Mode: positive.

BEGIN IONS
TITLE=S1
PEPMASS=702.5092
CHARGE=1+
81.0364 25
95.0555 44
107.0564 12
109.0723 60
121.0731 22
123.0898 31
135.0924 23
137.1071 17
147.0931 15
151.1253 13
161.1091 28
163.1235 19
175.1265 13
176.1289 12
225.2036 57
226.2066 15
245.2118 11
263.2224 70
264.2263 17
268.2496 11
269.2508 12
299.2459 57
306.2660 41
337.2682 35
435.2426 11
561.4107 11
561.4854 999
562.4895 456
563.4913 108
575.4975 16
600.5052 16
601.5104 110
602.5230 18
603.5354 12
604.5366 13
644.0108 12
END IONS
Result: Level 3: PE 33:2 | C38H72NO8P | [M+H]+. tR 6.2 min.
Assigned peaks: m/z 263.2224 C14H31O4+ | m/z 561.4854 C36H65O4+

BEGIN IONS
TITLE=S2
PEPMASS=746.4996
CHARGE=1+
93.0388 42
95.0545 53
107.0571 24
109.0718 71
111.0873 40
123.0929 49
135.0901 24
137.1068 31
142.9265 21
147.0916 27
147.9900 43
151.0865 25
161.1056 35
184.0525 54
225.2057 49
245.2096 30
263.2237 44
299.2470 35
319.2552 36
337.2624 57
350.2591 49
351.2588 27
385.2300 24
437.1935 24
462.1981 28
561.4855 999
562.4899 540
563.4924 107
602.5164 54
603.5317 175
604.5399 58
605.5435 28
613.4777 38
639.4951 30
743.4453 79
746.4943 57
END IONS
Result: [M+H]+ of PS 33:2, C39H72NO10P (rule-based lipid annotation). tR 6.5 min.
Assigned peaks: m/z 561.4855 C36H65O4+ | m/z 602.5164 C38H68NO4+ | m/z 746.4943 precursor

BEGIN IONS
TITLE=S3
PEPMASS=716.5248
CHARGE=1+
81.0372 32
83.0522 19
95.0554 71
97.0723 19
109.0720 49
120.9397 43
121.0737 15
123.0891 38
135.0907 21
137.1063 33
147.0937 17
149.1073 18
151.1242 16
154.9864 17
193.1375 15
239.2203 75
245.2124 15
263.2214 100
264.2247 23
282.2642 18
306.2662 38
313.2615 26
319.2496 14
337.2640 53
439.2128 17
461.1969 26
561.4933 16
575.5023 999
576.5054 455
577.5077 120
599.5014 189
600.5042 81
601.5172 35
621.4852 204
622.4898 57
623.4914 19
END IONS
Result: Lipid: PE 34:2 (C39H74NO8P, [M+H]+). tR 7.3 min.
Assigned peaks: m/z 263.2214 C14H31O4+ | m/z 575.5023 C37H67O4+ | m/z 621.4852 C34H70O7P+ (C5H5NO lost)

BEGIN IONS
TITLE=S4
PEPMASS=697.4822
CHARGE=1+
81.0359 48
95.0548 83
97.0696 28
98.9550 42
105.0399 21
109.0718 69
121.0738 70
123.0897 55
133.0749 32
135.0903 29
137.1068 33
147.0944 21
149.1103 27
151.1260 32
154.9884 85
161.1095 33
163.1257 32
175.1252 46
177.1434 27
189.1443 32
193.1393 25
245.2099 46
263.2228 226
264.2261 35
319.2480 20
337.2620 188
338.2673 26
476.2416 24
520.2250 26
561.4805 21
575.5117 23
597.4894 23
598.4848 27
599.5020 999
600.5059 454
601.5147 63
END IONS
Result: Ion C39H70O8P+, likely [M+H]+ of C39H69O8P; structure open. Likely class: Glycerophospholipids. tR 5.8 min.
Assigned peaks: m/z 154.9884 C6H4O3P+ | m/z 245.2099 C14H29O3+ | m/z 263.2228 C14H31O4+ | m/z 599.5020 C39H67O4+ (H3PO4 lost)

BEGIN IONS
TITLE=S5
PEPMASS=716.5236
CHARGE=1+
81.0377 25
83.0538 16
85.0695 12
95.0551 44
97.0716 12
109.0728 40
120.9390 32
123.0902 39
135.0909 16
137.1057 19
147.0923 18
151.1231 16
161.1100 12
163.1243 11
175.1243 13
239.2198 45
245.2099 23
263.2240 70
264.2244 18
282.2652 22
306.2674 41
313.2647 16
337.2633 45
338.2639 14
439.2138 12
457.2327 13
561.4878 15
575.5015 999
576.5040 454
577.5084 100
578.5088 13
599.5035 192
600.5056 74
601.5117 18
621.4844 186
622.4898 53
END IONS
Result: Level 3: PE 34:2 | C39H74NO8P | [M+H]+. tR 6.7 min.
Assigned peaks: m/z 575.5015 C37H67O4+ | m/z 621.4844 C34H70O7P+ (C5H5NO lost)

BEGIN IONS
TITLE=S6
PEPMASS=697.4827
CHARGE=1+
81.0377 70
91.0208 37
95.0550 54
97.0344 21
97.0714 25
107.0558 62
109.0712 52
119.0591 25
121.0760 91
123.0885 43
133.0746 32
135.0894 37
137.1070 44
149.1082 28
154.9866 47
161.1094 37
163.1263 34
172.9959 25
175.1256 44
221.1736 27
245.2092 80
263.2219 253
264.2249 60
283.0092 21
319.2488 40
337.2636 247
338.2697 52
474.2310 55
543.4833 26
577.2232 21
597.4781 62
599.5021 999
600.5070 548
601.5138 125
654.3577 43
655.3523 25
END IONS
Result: Ion C39H70O8P+, likely [M+H]+ of C39H69O8P; structure open. Likely class: Glycerophospholipids. tR 5.4 min.
Assigned peaks: m/z 263.2219 C14H31O4+ | m/z 319.2488 C17H35O5+ | m/z 599.5021 C39H67O4+ (H3PO4 lost)

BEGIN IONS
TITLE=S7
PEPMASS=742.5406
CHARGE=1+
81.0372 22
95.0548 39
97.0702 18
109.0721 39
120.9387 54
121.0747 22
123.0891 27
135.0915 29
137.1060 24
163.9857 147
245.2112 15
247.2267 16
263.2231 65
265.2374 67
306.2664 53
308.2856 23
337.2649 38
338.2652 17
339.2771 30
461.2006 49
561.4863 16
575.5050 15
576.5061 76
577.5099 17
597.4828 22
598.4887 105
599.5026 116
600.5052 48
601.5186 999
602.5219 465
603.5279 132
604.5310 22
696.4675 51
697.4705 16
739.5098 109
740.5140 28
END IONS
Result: Lipid: PE 36:3 (C41H76NO8P, [M+H]+). tR 7.0 min.
Assigned peaks: m/z 263.2231 C14H31O4+ | m/z 599.5026 C39H67O4+ | m/z 601.5186 C39H69O4+

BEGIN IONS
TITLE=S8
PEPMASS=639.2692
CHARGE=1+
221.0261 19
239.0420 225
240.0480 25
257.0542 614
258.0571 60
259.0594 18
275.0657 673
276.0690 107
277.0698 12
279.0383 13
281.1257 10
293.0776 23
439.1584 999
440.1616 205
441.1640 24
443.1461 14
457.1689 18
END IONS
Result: Level 4: C35H37F3N2O6 | [M+H]+. tR 3.3 min.
Assigned peaks: m/z 257.0542 C11H8F3N2O2+

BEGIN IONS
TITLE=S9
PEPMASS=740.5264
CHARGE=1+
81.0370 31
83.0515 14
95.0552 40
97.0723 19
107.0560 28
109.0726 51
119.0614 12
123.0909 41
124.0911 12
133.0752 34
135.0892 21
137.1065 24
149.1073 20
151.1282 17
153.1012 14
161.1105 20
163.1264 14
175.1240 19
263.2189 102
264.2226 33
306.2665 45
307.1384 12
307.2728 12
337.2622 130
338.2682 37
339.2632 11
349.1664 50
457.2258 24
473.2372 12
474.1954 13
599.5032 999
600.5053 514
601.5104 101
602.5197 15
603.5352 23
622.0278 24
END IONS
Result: Lipid: PE 36:4 (C41H74NO8P, [M+H]+). tR 5.0 min.
Assigned peaks: m/z 337.2622 C20H35NO3+• | m/z 599.5032 C39H67O4+

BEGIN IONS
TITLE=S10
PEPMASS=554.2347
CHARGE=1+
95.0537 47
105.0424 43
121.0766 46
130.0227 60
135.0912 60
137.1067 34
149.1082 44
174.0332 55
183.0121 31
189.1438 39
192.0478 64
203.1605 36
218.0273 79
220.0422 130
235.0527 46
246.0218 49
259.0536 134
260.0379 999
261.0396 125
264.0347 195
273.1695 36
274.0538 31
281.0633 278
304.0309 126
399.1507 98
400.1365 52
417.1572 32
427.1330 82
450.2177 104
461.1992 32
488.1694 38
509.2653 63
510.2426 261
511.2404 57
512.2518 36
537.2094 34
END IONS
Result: C19H37N7O10P+ fits the precursor and fragments; [M+H]+ of C19H36N7O10P. Structure not assigned. tR 4.9 min.
Assigned peaks: m/z 121.0766 C7H9N2+ | m/z 135.0912 C8H11N2+ | m/z 427.1330 C12H24N6O9P+ | m/z 510.2426 C18H37N7O8P+ (CO2 lost)

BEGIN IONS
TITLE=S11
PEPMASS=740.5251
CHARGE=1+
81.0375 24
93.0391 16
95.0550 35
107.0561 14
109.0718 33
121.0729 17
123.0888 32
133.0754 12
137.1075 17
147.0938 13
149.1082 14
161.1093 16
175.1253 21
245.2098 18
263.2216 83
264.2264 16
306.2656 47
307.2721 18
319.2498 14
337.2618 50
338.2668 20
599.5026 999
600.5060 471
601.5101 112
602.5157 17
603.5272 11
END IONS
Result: Level 3: PE 36:4 | C41H74NO8P | [M+H]+. tR 5.7 min.
Assigned peaks: m/z 263.2216 C14H31O4+ | m/z 306.2656 C16H36NO4+ | m/z 599.5026 C39H67O4+

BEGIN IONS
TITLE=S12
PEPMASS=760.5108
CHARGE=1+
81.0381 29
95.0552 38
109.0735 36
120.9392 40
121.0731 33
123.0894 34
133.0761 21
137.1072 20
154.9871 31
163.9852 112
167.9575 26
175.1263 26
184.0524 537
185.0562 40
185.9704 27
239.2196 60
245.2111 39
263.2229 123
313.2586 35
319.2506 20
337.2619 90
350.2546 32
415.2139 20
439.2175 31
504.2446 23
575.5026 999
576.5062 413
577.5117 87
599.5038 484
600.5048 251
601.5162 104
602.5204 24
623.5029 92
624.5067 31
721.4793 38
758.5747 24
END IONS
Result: PS 34:2, C40H74NO10P, [M+H]+; phosphatidylserine by its class-specific fragments. tR 6.9 min.
Assigned peaks: m/z 263.2229 C14H31O4+ | m/z 575.5026 C37H67O4+ | m/z 599.5038 C39H67O4+ | m/z 601.5162 C39H69O4+ | m/z 623.5029 C34H72O7P+

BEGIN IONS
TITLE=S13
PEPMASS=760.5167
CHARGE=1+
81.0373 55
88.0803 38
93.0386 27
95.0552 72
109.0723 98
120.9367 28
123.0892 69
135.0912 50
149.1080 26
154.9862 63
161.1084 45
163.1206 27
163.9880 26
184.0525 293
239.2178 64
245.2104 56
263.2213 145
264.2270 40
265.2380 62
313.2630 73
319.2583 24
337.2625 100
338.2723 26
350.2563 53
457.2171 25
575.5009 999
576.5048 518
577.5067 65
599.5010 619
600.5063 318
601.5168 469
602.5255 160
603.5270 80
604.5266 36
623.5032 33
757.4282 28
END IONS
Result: Lipid: PS 34:2 (C40H74NO10P, [M+H]+). Only the total of carbons and double bonds is known. tR 7.5 min.
Assigned peaks: m/z 245.2104 C14H29O3+ | m/z 263.2213 C14H31O4+ | m/z 575.5009 C37H67O4+ | m/z 599.5010 C39H67O4+ | m/z 601.5168 C39H69O4+

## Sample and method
Sample origin: Chroogomphus vinicolor
MS platform: impact HD
Extract: methanol
Setting: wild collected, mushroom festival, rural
Material: mushroom fruiting body tissue
Project: Mount Pisgah Mushrooms 2019 Samples
Keywords: Mushrooms, Mount Pisgah
Repository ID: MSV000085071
